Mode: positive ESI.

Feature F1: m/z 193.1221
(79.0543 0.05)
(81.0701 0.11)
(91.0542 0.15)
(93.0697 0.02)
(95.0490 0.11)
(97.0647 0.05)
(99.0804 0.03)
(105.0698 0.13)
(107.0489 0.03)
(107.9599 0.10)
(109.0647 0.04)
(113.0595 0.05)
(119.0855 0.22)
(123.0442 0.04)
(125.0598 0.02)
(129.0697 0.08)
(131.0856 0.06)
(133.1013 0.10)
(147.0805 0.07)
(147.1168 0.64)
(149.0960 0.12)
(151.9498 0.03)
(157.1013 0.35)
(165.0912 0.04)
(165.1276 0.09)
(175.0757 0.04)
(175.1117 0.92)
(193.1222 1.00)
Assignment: Ion formula C12H17O2+; adduct and structure open. It comes off at 5.4 min.
Peak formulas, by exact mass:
  m/z 79.0543 C6H7+
  m/z 81.0701 C6H9+
  m/z 91.0542 C7H7+
  m/z 95.0490 C6H7O+
  m/z 97.0647 C6H9O+
  m/z 105.0698 C8H9+
  m/z 109.0647 C7H9O+
  m/z 113.0595 C6H9O2+
  m/z 119.0855 C9H11+
  m/z 123.0442 C7H7O2+
  m/z 129.0697 C10H9+
  m/z 131.0856 C10H11+
  m/z 133.1013 C10H13+
  m/z 147.0805 C10H11O+
  m/z 147.1168 C11H15+
  m/z 149.0960 C10H13O+
  m/z 157.1013 C12H13+
  m/z 165.0912 C10H13O2+
  m/z 165.1276 C11H17O+
  m/z 175.1117 C12H15O+
  m/z 193.1222 precursor

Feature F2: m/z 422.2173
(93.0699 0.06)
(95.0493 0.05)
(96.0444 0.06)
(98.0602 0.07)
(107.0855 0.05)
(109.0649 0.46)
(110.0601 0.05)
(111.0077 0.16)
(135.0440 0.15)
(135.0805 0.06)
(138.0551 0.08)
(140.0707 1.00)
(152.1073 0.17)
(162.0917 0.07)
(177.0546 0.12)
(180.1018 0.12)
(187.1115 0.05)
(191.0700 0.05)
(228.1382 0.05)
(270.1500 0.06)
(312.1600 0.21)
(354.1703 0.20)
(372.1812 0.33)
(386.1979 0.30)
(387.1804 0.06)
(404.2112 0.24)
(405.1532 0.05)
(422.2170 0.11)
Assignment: Ion formula C22H32NO7+; adduct and structure open. It comes off at 6.1 min.
Peak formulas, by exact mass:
  m/z 93.0699 C7H9+
  m/z 95.0493 C6H7O+
  m/z 96.0444 C5H6NO+
  m/z 98.0602 C5H8NO+
  m/z 107.0855 C8H11+
  m/z 109.0649 C7H9O+
  m/z 110.0601 C6H8NO+
  m/z 111.0077 C5H3O3+
  m/z 135.0440 C8H7O2+
  m/z 135.0805 C9H11O+
  m/z 138.0551 C7H8NO2+
  m/z 140.0707 C7H10NO2+
  m/z 152.1073 C9H14NO+
  m/z 162.0917 C10H12NO+
  m/z 177.0546 C10H9O3+
  m/z 180.1018 C10H14NO2+
  m/z 187.1115 C13H15O+
  m/z 191.0700 C11H11O3+
  m/z 228.1382 C15H18NO+
  m/z 270.1500 C17H20NO2+
  m/z 312.1600 C19H22NO3+
  m/z 354.1703 C21H24NO4+
  m/z 372.1812 C21H26NO5+
  m/z 386.1979 C22H28NO5+
  m/z 387.1804 C22H27O6+
  m/z 422.2170 precursor

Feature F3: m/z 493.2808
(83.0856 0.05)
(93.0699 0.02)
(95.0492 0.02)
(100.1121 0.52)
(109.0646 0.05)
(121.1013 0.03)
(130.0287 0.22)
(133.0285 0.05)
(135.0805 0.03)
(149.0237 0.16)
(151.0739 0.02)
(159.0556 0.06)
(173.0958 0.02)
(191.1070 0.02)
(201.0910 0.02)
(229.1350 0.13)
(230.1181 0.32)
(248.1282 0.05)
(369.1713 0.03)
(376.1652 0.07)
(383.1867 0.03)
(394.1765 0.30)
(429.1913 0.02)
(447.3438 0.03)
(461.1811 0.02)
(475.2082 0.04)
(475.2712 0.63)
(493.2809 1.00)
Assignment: C28H37N4O4+; most likely C28H36N4O4 as [M+H]+. No structure assigned. It comes off at 6.1 min.
Peak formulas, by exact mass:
  m/z 83.0856 C6H11+
  m/z 100.1121 C6H14N+
  m/z 109.0646 C7H9O+
  m/z 121.1013 C9H13+
  m/z 133.0285 C8H5O2+
  m/z 135.0805 C9H11O+
  m/z 149.0237 C8H5O3+
  m/z 159.0556 C9H7N2O+
  m/z 230.1181 C14H16NO2+
  m/z 248.1282 C14H18NO3+
  m/z 376.1652 C22H22N3O3+
  m/z 394.1765 C22H24N3O4+
  m/z 475.2712 C28H35N4O3+
  m/z 493.2809 precursor
Ranked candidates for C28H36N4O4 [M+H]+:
  0.15 O=C1NCCCCCCNC(=O)c2cccc(c2)C(=O)NCCCCCCNC(=O)c2cccc1c2
  0.06 O=C1NCCCCCCNC(=O)c2ccc(cc2)C(=O)NCCCCCCNC(=O)c2ccc1cc2
  0.79 other

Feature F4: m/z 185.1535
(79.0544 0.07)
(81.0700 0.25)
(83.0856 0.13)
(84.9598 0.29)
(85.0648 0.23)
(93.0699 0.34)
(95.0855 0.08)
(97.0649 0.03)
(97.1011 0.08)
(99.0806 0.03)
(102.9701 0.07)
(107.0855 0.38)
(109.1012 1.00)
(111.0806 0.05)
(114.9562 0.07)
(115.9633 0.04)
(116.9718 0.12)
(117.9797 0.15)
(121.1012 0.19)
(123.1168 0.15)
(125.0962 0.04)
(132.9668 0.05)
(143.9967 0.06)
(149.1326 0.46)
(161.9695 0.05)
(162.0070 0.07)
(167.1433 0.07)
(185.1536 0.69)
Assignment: C11H21O2+; most likely C11H20O2 as [M+H]+. No structure assigned. It comes off at 7.6 min.
Peak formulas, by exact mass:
  m/z 79.0544 C6H7+
  m/z 81.0700 C6H9+
  m/z 83.0856 C6H11+
  m/z 85.0648 C5H9O+
  m/z 93.0699 C7H9+
  m/z 95.0855 C7H11+
  m/z 97.1011 C7H13+
  m/z 107.0855 C8H11+
  m/z 109.1012 C8H13+
  m/z 111.0806 C7H11O+
  m/z 121.1012 C9H13+
  m/z 123.1168 C9H15+
  m/z 149.1326 C11H17+
  m/z 167.1433 C11H19O+
  m/z 185.1536 precursor

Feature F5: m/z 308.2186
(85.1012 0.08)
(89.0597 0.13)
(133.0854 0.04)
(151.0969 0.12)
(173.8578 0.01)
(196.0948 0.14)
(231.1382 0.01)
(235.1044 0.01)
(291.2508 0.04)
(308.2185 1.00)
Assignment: Ion formula C16H31NNaO3+; adduct and structure open. Another ion of the same compound would help confirm this. It comes off at 10.1 min.
Peak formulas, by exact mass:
  m/z 85.1012 C6H13+
  m/z 196.0948 C8H15NNaO3+
  m/z 308.2185 precursor

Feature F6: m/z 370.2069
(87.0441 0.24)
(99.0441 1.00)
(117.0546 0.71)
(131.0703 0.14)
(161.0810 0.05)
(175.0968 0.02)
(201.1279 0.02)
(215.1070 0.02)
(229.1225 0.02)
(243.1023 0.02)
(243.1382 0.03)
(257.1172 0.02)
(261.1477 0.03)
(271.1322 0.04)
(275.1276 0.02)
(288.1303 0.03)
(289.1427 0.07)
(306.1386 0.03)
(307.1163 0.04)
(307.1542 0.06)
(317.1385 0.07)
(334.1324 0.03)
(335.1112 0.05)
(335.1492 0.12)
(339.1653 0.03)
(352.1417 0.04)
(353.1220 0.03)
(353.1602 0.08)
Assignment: C15H32NO9+; most likely C15H28O9 as [M+NH4]+. No structure assigned. Likely class: Carboxylic acids and derivatives. It comes off at 5.2 min.
Peak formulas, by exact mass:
  m/z 87.0441 C4H7O2+
  m/z 99.0441 C5H7O2+
  m/z 117.0546 C5H9O3+
  m/z 131.0703 C6H11O3+
  m/z 161.0810 C7H13O4+
Ranked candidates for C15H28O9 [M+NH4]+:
  0.09 COC(=O)CCOCCOCCOCCOCCOCCC(=O)O
  0.04 COC(=O)CCOCCOCCOCCOCCOCC(=O)OC
  0.87 other

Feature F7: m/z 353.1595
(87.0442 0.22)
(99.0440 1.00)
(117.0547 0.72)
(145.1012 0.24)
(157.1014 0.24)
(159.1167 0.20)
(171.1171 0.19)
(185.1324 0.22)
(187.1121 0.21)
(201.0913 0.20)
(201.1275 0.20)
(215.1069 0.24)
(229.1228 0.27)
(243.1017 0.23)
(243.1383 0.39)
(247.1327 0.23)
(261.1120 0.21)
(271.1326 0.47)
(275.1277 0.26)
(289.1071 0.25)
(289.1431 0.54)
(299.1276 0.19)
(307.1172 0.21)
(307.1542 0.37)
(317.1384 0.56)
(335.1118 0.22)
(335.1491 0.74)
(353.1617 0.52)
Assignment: No annotation. It comes off at 5.2 min.

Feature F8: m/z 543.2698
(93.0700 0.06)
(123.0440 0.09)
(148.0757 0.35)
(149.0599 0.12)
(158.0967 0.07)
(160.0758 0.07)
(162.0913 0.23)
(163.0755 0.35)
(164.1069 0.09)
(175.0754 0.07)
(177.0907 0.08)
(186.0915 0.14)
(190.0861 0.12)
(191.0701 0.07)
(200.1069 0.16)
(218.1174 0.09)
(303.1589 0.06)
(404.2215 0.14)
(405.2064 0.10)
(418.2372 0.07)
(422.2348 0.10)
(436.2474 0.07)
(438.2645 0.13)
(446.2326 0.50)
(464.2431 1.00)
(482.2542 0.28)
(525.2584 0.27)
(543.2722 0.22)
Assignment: Ion formula C29H39N2O8+; adduct and structure open. It comes off at 10.2 min.
Peak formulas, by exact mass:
  m/z 93.0700 C7H9+
  m/z 123.0440 C7H7O2+
  m/z 148.0757 C9H10NO+
  m/z 149.0599 C9H9O2+
  m/z 158.0967 C11H12N+
  m/z 160.0758 C10H10NO+
  m/z 162.0913 C10H12NO+
  m/z 163.0755 C10H11O2+
  m/z 164.1069 C10H14NO+
  m/z 175.0754 C11H11O2+
  m/z 177.0907 C11H13O2+
  m/z 186.0915 C12H12NO+
  m/z 190.0861 C11H12NO2+
  m/z 191.0701 C11H11O3+
  m/z 200.1069 C13H14NO+
  m/z 218.1174 C13H16NO2+
  m/z 303.1589 C18H23O4+
  m/z 404.2215 C26H30NO3+
  m/z 405.2064 C26H29O4+
  m/z 418.2372 C27H32NO3+
  m/z 436.2474 C27H34NO4+
  m/z 438.2645 C27H36NO4+
  m/z 446.2326 C28H32NO4+
  m/z 464.2431 C28H34NO5+
  m/z 482.2542 C28H36NO6+
  m/z 525.2584 C29H37N2O7+
  m/z 543.2722 precursor

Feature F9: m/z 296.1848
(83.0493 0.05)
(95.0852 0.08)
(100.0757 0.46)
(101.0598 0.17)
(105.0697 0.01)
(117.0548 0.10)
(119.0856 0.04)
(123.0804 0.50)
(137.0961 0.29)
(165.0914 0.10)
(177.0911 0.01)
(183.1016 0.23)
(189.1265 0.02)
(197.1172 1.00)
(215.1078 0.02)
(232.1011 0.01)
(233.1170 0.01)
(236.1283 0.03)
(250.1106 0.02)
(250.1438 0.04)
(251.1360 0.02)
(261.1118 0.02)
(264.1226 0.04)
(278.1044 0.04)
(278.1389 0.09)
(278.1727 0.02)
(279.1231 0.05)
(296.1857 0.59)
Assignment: Ion formula C16H26NO4+; adduct and structure open. It comes off at 5.3 min.
Peak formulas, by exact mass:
  m/z 83.0493 C5H7O+
  m/z 95.0852 C7H11+
  m/z 100.0757 C5H10NO+
  m/z 101.0598 C5H9O2+
  m/z 117.0548 C5H9O3+
  m/z 123.0804 C8H11O+
  m/z 137.0961 C9H13O+
  m/z 165.0914 C10H13O2+
  m/z 183.1016 C10H15O3+
  m/z 197.1172 C11H17O3+
  m/z 250.1438 C14H20NO3+
  m/z 296.1857 precursor

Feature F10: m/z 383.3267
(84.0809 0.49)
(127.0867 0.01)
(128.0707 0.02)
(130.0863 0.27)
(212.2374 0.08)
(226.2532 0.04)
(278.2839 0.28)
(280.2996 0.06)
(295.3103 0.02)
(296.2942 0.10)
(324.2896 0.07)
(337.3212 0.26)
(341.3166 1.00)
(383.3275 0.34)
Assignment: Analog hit: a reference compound | CCCCCCCCCCNCCCCC(NC(C)=O)C(=O)O | [M+H]+ | delta +54.0470 | +C4H6. That gives C22H42N2O3 ([M+H]+). Treat the relationship as a lead only. It comes off at 10.0 min.
Peak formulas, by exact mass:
  m/z 84.0809 C5H10N+
  m/z 130.0863 C6H12NO2+
  m/z 212.2374 C14H30N+
  m/z 226.2532 C15H32N+
  m/z 278.2839 C19H36N+
  m/z 280.2996 C19H38N+
  m/z 296.2942 C19H38NO+
  m/z 341.3166 C20H41N2O2+
  m/z 383.3275 precursor

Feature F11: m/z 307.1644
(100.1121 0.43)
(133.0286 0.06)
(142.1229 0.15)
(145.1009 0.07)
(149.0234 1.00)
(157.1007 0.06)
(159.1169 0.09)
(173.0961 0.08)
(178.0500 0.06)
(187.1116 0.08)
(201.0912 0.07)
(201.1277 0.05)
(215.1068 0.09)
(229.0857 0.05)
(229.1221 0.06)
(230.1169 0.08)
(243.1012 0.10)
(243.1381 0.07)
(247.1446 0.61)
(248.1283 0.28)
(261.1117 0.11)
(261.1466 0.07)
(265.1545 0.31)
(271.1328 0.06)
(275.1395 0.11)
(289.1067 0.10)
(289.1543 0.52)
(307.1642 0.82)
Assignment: C16H23N2O4+; most likely C16H22N2O4 as [M+H]+. No structure assigned. It comes off at 4.9 min.
Peak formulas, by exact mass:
  m/z 100.1121 C6H14N+
  m/z 133.0286 C8H5O2+
  m/z 142.1229 C8H16NO+
  m/z 145.1009 C11H13+
  m/z 149.0234 C8H5O3+
  m/z 157.1007 C12H13+
  m/z 159.1169 C12H15+
  m/z 173.0961 C12H13O+
  m/z 178.0500 C9H8NO3+
  m/z 187.1116 C13H15O+
  m/z 201.0912 C13H13O2+
  m/z 201.1277 C14H17O+
  m/z 215.1068 C14H15O2+
  m/z 229.0857 C14H13O3+
  m/z 229.1221 C15H17O2+
  m/z 230.1169 C14H16NO2+
  m/z 243.1012 C15H15O3+
  m/z 247.1446 C14H19N2O2+
  m/z 248.1283 C14H18NO3+
  m/z 261.1117 C15H17O4+
  m/z 265.1545 C14H21N2O3+
  m/z 275.1395 C15H19N2O3+
  m/z 289.1543 C16H21N2O3+
  m/z 307.1642 precursor

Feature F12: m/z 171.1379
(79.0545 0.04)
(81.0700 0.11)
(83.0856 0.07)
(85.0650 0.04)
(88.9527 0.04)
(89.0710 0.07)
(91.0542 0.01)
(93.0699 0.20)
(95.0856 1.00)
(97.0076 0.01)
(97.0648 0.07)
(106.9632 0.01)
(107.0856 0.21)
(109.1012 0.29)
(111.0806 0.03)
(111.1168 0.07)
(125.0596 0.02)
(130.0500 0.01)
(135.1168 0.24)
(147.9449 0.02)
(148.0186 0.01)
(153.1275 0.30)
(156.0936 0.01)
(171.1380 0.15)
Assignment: C10H19O2+; most likely C10H18O2 as [M+H]+. No structure assigned. It comes off at 6.4 min.
Peak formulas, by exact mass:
  m/z 81.0700 C6H9+
  m/z 83.0856 C6H11+
  m/z 85.0650 C5H9O+
  m/z 93.0699 C7H9+
  m/z 95.0856 C7H11+
  m/z 97.0648 C6H9O+
  m/z 107.0856 C8H11+
  m/z 109.1012 C8H13+
  m/z 111.1168 C8H15+
  m/z 135.1168 C10H15+
  m/z 153.1275 C10H17O+
  m/z 171.1380 precursor
Ranked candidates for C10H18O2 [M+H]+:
  0.21 3-propan-2-ylheptane-2,6-dione, CC(=O)CCC(C(C)=O)C(C)C
  0.08 delta-Decalactone, CCCCCC1CCCC(=O)O1
  0.04 decane-2,9-dione, CC(=O)CCCCCCC(C)=O
  0.67 other

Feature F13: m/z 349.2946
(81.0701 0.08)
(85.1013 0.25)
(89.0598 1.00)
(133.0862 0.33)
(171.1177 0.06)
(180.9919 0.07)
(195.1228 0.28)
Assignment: Ion formula C19H41O5+; adduct and structure open. It comes off at 10.7 min.
Peak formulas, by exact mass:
  m/z 81.0701 C6H9+
  m/z 85.1013 C6H13+
  m/z 195.1228 C8H19O5+

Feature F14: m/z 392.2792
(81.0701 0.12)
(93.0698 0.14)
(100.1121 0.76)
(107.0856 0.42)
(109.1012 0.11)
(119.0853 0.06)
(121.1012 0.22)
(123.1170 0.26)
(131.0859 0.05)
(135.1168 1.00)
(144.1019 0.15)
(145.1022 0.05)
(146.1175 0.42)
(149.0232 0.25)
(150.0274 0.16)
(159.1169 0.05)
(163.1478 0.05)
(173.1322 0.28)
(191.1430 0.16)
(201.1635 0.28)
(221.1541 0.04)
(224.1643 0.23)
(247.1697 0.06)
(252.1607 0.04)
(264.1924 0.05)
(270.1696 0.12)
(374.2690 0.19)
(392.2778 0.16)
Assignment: Ion formula C23H38NO4+; adduct and structure open. It comes off at 10.4 min.
Peak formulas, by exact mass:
  m/z 81.0701 C6H9+
  m/z 93.0698 C7H9+
  m/z 100.1121 C6H14N+
  m/z 107.0856 C8H11+
  m/z 109.1012 C8H13+
  m/z 119.0853 C9H11+
  m/z 121.1012 C9H13+
  m/z 123.1170 C9H15+
  m/z 131.0859 C10H11+
  m/z 135.1168 C10H15+
  m/z 144.1019 C7H14NO2+
  m/z 145.1022 C11H13+
  m/z 146.1175 C7H16NO2+
  m/z 149.0232 C8H5O3+
  m/z 159.1169 C12H15+
  m/z 163.1478 C12H19+
  m/z 173.1322 C13H17+
  m/z 191.1430 C13H19O+
  m/z 201.1635 C15H21+
  m/z 221.1541 C14H21O2+
  m/z 224.1643 C13H22NO2+
  m/z 247.1697 C16H23O2+
  m/z 270.1696 C14H24NO4+
  m/z 374.2690 C23H36NO3+
  m/z 392.2778 precursor

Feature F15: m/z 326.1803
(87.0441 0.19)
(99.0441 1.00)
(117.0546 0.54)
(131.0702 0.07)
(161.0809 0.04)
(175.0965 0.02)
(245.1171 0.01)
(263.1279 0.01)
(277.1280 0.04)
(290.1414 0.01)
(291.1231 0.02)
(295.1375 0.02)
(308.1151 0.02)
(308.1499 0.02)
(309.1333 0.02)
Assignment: C13H28NO8+; most likely C13H24O8 as [M+NH4]+. No structure assigned. It comes off at 4.9 min.
Peak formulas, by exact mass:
  m/z 87.0441 C4H7O2+
  m/z 99.0441 C5H7O2+
  m/z 117.0546 C5H9O3+
  m/z 131.0702 C6H11O3+
Ranked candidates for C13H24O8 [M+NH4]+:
  0.26 COC(=O)CCOCCOCCOCCOCCC(=O)O
  0.16 COC(=O)CCOCCOCCOCCOCC(=O)OC
  0.58 other

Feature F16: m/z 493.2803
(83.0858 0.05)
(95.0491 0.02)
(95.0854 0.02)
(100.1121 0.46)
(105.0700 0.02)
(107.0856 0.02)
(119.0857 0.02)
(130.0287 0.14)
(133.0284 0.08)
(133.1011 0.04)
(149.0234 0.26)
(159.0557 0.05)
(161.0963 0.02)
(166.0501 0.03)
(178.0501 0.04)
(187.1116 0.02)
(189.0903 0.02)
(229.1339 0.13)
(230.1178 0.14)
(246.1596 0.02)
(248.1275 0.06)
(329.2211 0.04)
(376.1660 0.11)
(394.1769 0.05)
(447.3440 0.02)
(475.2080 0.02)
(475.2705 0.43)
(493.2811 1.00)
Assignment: C28H37N4O4+; most likely C28H36N4O4 as [M+H]+. No structure assigned. Likely class: Benzene and substituted derivatives. It comes off at 6.6 min.
Peak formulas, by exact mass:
  m/z 83.0858 C6H11+
  m/z 95.0491 C6H7O+
  m/z 100.1121 C6H14N+
  m/z 119.0857 C9H11+
  m/z 133.0284 C8H5O2+
  m/z 133.1011 C10H13+
  m/z 149.0234 C8H5O3+
  m/z 159.0557 C9H7N2O+
  m/z 161.0963 C11H13O+
  m/z 166.0501 C8H8NO3+
  m/z 178.0501 C9H8NO3+
  m/z 229.1339 C14H17N2O+
  m/z 230.1178 C14H16NO2+
  m/z 248.1275 C14H18NO3+
  m/z 329.2211 C20H29N2O2+
  m/z 376.1660 C22H22N3O3+
  m/z 394.1769 C22H24N3O4+
  m/z 475.2705 C28H35N4O3+
  m/z 493.2811 precursor
Ranked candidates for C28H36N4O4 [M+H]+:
  0.18 O=C1NCCCCCCNC(=O)c2cccc(c2)C(=O)NCCCCCCNC(=O)c2cccc1c2
  0.06 O=C1NCCCCCCNC(=O)c2ccc(cc2)C(=O)NCCCCCCNC(=O)c2ccc1cc2
  0.76 other

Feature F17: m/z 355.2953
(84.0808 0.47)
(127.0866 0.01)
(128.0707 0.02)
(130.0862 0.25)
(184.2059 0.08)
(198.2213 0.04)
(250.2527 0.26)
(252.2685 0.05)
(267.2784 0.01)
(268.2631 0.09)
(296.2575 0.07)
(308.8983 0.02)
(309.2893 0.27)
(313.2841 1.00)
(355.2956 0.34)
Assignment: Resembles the [M+H]+ spectrum of a known compound (CCCCCCCCCCCCNCCCCC(NC(C)=O)C(=O)O, m/z 357.3112); the precursor differs by -H2. Formula C20H38N2O3, [M+H]+. The scaffold is a hypothesis. It comes off at 9.4 min.
Peak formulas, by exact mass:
  m/z 84.0808 C5H10N+
  m/z 127.0866 C6H11N2O+
  m/z 128.0707 C6H10NO2+
  m/z 130.0862 C6H12NO2+
  m/z 184.2059 C12H26N+
  m/z 250.2527 C17H32N+
  m/z 252.2685 C17H34N+
  m/z 268.2631 C17H34NO+
  m/z 313.2841 C18H37N2O2+
  m/z 355.2956 precursor

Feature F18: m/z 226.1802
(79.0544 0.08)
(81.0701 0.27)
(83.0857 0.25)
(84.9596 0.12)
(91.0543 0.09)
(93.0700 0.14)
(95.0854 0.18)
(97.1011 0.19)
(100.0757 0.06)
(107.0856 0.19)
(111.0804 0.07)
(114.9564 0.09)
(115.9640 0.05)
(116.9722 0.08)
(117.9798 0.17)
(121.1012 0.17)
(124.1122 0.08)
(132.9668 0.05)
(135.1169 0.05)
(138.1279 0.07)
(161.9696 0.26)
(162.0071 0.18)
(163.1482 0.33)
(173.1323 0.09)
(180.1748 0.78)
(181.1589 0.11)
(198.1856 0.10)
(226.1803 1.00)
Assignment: Ion formula C13H24NO2+; adduct and structure open. It comes off at 9.1 min.
Peak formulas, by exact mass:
  m/z 79.0544 C6H7+
  m/z 81.0701 C6H9+
  m/z 83.0857 C6H11+
  m/z 91.0543 C7H7+
  m/z 93.0700 C7H9+
  m/z 95.0854 C7H11+
  m/z 97.1011 C7H13+
  m/z 100.0757 C5H10NO+
  m/z 107.0856 C8H11+
  m/z 111.0804 C7H11O+
  m/z 121.1012 C9H13+
  m/z 124.1122 C8H14N+
  m/z 135.1169 C10H15+
  m/z 138.1279 C9H16N+
  m/z 163.1482 C12H19+
  m/z 173.1323 C13H17+
  m/z 180.1748 C12H22N+
  m/z 181.1589 C12H21O+
  m/z 198.1856 C12H24NO+
  m/z 226.1803 precursor

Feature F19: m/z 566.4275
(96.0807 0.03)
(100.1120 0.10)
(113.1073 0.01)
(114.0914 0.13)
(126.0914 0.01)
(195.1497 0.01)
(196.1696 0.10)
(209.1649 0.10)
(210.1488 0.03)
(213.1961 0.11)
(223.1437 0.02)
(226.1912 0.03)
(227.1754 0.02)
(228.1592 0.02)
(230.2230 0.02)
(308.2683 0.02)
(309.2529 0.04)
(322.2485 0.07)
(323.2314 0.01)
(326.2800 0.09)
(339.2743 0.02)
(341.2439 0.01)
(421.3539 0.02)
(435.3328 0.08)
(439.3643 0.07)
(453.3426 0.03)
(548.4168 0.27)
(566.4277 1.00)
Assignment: C30H56N5O5+; most likely C30H55N5O5 as [M+H]+. No structure assigned. Likely class: Lactams. It comes off at 4.9 min.
Peak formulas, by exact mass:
  m/z 96.0807 C6H10N+
  m/z 100.1120 C6H14N+
  m/z 113.1073 C6H13N2+
  m/z 114.0914 C6H12NO+
  m/z 195.1497 C11H19N2O+
  m/z 196.1696 C12H22NO+
  m/z 209.1649 C12H21N2O+
  m/z 210.1488 C12H20NO2+
  m/z 213.1961 C12H25N2O+
  m/z 223.1437 C12H19N2O2+
  m/z 226.1912 C12H24N3O+
  m/z 227.1754 C12H23N2O2+
  m/z 228.1592 C12H22NO3+
  m/z 230.2230 C12H28N3O+
  m/z 308.2683 C18H34N3O+
  m/z 309.2529 C18H33N2O2+
  m/z 322.2485 C18H32N3O2+
  m/z 326.2800 C18H36N3O2+
  m/z 339.2743 C18H35N4O2+
  m/z 341.2439 C18H33N2O4+
  m/z 421.3539 C24H45N4O2+
  m/z 435.3328 C24H43N4O3+
  m/z 439.3643 C24H47N4O3+
  m/z 453.3426 C24H45N4O4+
  m/z 548.4168 C30H54N5O4+
  m/z 566.4277 precursor

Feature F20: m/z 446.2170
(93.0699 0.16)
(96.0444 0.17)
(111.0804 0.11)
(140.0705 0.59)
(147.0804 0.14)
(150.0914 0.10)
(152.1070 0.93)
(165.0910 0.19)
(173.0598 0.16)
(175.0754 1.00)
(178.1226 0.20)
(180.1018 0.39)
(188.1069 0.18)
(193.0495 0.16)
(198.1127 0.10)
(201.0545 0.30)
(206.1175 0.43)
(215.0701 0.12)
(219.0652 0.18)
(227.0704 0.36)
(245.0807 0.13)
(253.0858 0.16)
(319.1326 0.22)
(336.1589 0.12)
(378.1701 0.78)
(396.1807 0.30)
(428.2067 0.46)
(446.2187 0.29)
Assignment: Ion formula C24H32NO7+; adduct and structure open. It comes off at 7.9 min.
Peak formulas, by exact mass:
  m/z 93.0699 C7H9+
  m/z 96.0444 C5H6NO+
  m/z 111.0804 C7H11O+
  m/z 140.0705 C7H10NO2+
  m/z 147.0804 C10H11O+
  m/z 150.0914 C9H12NO+
  m/z 152.1070 C9H14NO+
  m/z 165.0910 C10H13O2+
  m/z 173.0598 C11H9O2+
  m/z 175.0754 C11H11O2+
  m/z 178.1226 C11H16NO+
  m/z 180.1018 C10H14NO2+
  m/z 188.1069 C12H14NO+
  m/z 193.0495 C10H9O4+
  m/z 198.1127 C10H16NO3+
  m/z 201.0545 C12H9O3+
  m/z 206.1175 C12H16NO2+
  m/z 215.0701 C13H11O3+
  m/z 219.0652 C12H11O4+
  m/z 227.0704 C14H11O3+
  m/z 245.0807 C14H13O4+
  m/z 253.0858 C16H13O3+
  m/z 319.1326 C21H19O3+
  m/z 336.1589 C21H22NO3+
  m/z 378.1701 C23H24NO4+
  m/z 396.1807 C23H26NO5+
  m/z 428.2067 C24H30NO6+
  m/z 446.2187 precursor

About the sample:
Source given for the study: environmental samples
Acquired on: Q Exactive
Study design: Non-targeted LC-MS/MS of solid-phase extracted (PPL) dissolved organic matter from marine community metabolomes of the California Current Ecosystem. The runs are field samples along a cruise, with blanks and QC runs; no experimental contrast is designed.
Sample: method: C18 reverse phase, positive ESI, Q Exactive; material: seawater dissolved organic matter; extract: PPL solid-phase extraction, methanol elution
Dataset: Marine Environmental Metabolomics CCE 2017
Repository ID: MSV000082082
